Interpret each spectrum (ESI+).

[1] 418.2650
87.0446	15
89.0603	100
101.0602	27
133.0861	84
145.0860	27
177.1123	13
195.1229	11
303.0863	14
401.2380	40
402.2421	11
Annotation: Likely formula C17H36O10 ([M+NH4]+, ion C17H40NO10+). Likely class: Glycerolipids. RT = 1.9 min.
Possible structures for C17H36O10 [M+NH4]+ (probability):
8% OCCOCCOCCOCCOCCOCC(O)COCCOCCO (in silico)
7% OCCOCCOCCOCCOCC(O)COCCOCCOCCO (in silico)
85% other
Annotated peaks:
401.2380 C17H37O10+ loss of NH3
195.1229 C8H19O5+
145.0860 C7H13O3+
101.0602 C5H9O2+
89.0603 C4H9O2+
87.0446 C4H7O2+

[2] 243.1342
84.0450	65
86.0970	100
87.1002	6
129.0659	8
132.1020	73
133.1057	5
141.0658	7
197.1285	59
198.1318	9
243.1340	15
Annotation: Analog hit: Pyroglutamylvaline | CC(C)C(NC(=O)C1CCC(=O)N1)C(=O)O | [M+H]+ | delta +14.0157 | +CH2. (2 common, 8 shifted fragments) Likely C11H18N2O4, observed as [M+H]+. Likely change: one more CH2 (methylated form or homolog). The link is tentative. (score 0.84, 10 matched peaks). RT = 2.0 min.
Annotated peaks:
243.1340 C11H19N2O4+ precursor
197.1285 C10H17N2O2+ loss of CH2O2
132.1020 C6H14NO2+ loss of C5H5NO2
129.0659 C5H9N2O2+ loss of C6H10O2
86.0970 C5H12N+ loss of C6H7NO4
84.0450 C4H6NO+ loss of C7H13NO3

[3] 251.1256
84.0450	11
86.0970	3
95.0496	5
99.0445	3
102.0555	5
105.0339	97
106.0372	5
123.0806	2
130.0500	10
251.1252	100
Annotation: Ion formula C12H20NaO4+; adduct and structure open. This ion alone may not settle the call. RT = 2.0 min.
Annotated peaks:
251.1252 C12H20NaO4+ precursor
105.0339 C7H5O+ loss of C5H15NaO3
95.0496 C6H7O+ loss of C6H13NaO3

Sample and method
Study organism: Homo sapiens
Instrument: Q Exactive
Preparation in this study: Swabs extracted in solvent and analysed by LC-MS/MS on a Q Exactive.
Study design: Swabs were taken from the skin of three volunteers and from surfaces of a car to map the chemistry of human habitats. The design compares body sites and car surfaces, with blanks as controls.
Sample: material: car surface swab; area: driver
Dataset: MS Group 3 through 3
Repository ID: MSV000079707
